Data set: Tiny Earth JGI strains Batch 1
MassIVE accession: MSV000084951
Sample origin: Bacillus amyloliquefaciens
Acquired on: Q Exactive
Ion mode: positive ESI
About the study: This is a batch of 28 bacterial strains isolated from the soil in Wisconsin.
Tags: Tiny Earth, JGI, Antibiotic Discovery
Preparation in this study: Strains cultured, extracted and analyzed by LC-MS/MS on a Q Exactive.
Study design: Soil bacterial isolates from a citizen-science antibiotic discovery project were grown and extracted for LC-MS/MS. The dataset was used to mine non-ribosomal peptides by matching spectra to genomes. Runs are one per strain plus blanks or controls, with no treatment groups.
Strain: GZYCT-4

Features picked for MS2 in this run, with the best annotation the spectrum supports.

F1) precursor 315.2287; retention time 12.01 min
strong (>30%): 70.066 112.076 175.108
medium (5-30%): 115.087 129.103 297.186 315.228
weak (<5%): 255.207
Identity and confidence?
Ion C16H31N2O4+, likely [M+H]+ of C16H30N2O4; structure open. Class: Carboxylic acids and derivatives.
Candidates for C16H30N2O4 [M+H]+, with the chance of each: CCCCCCCCC(=O)NC(CCCNC(C)=O)C(=O)O (in silico) (7%); CCCCCCCCC(=O)NCCCC(NC(C)=O)C(=O)O (in silico) (5%); something else (88%)
Peaks: m/z 70.066 C4H8N+; m/z 112.076 C6H10NO+; m/z 115.087 C5H11N2O+; m/z 129.103 C6H13N2O+; m/z 175.108 C7H15N2O3+; m/z 255.207 C14H27N2O2+ (loss of C2H4O2); m/z 315.228 C16H31N2O4+ (precursor)

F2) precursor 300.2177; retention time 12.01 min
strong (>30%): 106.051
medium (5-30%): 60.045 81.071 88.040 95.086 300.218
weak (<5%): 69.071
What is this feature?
Ion C16H30NO4+, likely [M+H]+ of C16H29NO4; structure open. Class: Carboxylic acids and derivatives.
Peaks: m/z 60.045 C2H6NO+; m/z 69.071 C5H9+; m/z 81.071 C6H9+; m/z 88.040 C3H6NO2+; m/z 95.086 C7H11+; m/z 106.051 C3H8NO3+; m/z 300.218 C16H30NO4+ (precursor)

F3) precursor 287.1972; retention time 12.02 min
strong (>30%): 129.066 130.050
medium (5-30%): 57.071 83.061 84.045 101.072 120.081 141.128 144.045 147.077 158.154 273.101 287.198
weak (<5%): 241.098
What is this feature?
Ion C14H27N2O4+, likely [M+H]+ of C14H26N2O4; structure open. Class: Carboxylic acids and derivatives.
Peaks: m/z 57.071 C4H9+; m/z 83.061 C4H7N2+; m/z 84.045 C4H6NO+; m/z 101.072 C4H9N2O+; m/z 120.081 C8H10N+; m/z 129.066 C5H9N2O2+; m/z 130.050 C5H8NO3+; m/z 141.128 C9H17O+; m/z 144.045 C9H6NO+; m/z 147.077 C5H11N2O3+; m/z 158.154 C9H20NO+; m/z 287.198 C14H27N2O4+ (precursor)

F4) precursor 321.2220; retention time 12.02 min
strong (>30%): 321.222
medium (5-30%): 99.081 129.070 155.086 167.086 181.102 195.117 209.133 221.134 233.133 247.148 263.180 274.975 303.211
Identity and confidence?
The ion is best explained as C23H29O+.
Peaks: m/z 99.081 C6H11O+; m/z 129.070 C10H9+; m/z 155.086 C12H11+; m/z 167.086 C13H11+; m/z 181.102 C14H13+; m/z 195.117 C15H15+; m/z 209.133 C16H17+; m/z 221.134 C17H17+; m/z 233.133 C18H17+ (loss of C5H12O); m/z 247.148 C19H19+ (loss of C4H10O); m/z 263.180 C20H23+ (loss of C3H6O); m/z 303.211 C23H27+ (loss of H2O); m/z 321.222 C23H29O+ (precursor)

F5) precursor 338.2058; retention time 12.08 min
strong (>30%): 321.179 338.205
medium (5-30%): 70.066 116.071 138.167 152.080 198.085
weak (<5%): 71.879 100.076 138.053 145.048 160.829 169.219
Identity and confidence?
Ion C15H29N3NaO4+, likely [M+Na]+ of C15H29N3O4; structure open. Class: Carboxylic acids and derivatives.
Candidates for C15H29N3O4 [M+Na]+, with the chance of each: Citrulline-C9:0, CCCCCCCCC(=O)NC(CCCNC(N)=O)C(=O)O (in silico) (18%); something else (82%)
Peaks: m/z 70.066 C4H8N+; m/z 100.076 C5H10NO+; m/z 116.071 C5H10NO2+; m/z 138.053 C5H9NNaO2+; m/z 145.048 C4H10NaO4+; m/z 152.080 C5H11N3NaO+; m/z 198.085 C6H13N3NaO3+; m/z 321.179 C15H26N2NaO4+ (loss of NH3); m/z 338.205 C15H29N3NaO4+ (precursor)

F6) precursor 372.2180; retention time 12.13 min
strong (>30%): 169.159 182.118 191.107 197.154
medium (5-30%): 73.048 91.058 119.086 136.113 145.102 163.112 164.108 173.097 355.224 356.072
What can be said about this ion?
Ion formula C22H30NO4+; adduct and structure open.
Peaks: m/z 119.086 C9H11+; m/z 136.113 C9H14N+; m/z 145.102 C11H13+; m/z 163.112 C11H15O+; m/z 164.108 C10H14NO+; m/z 169.159 C11H21O+; m/z 173.097 C12H13O+; m/z 182.118 C10H16NO2+; m/z 191.107 C12H15O2+; m/z 197.154 C12H21O2+

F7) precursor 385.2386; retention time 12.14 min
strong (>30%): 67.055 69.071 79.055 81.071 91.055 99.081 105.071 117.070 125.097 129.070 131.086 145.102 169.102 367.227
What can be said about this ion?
Ion formula C24H33O4+; adduct and structure open.
Peaks: m/z 67.055 C5H7+; m/z 69.071 C5H9+; m/z 79.055 C6H7+; m/z 81.071 C6H9+; m/z 91.055 C7H7+; m/z 99.081 C6H11O+; m/z 105.071 C8H9+; m/z 117.070 C9H9+; m/z 125.097 C8H13O+; m/z 129.070 C10H9+; m/z 131.086 C10H11+; m/z 145.102 C11H13+; m/z 169.102 C13H13+; m/z 367.227 C24H31O3+ (loss of H2O)

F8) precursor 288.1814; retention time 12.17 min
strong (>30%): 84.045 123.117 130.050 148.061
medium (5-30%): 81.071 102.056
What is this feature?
Ion C14H26NO5+, likely [M+H]+ of C14H25NO5; structure open. Class: Carboxylic acids and derivatives.
Candidates for C14H25NO5 [M+H]+, with the chance of each: CC(C)CCCCCC(=O)NC(CCC(=O)O)C(=O)O (in silico) (12%); Glu-C9:0, CCCCCCCCC(=O)NC(CCC(=O)O)C(=O)O (in silico) (3%); something else (85%)
Peaks: m/z 81.071 C6H9+; m/z 84.045 C4H6NO+; m/z 102.056 C4H8NO2+; m/z 123.117 C9H15+; m/z 130.050 C5H8NO3+; m/z 148.061 C5H10NO4+
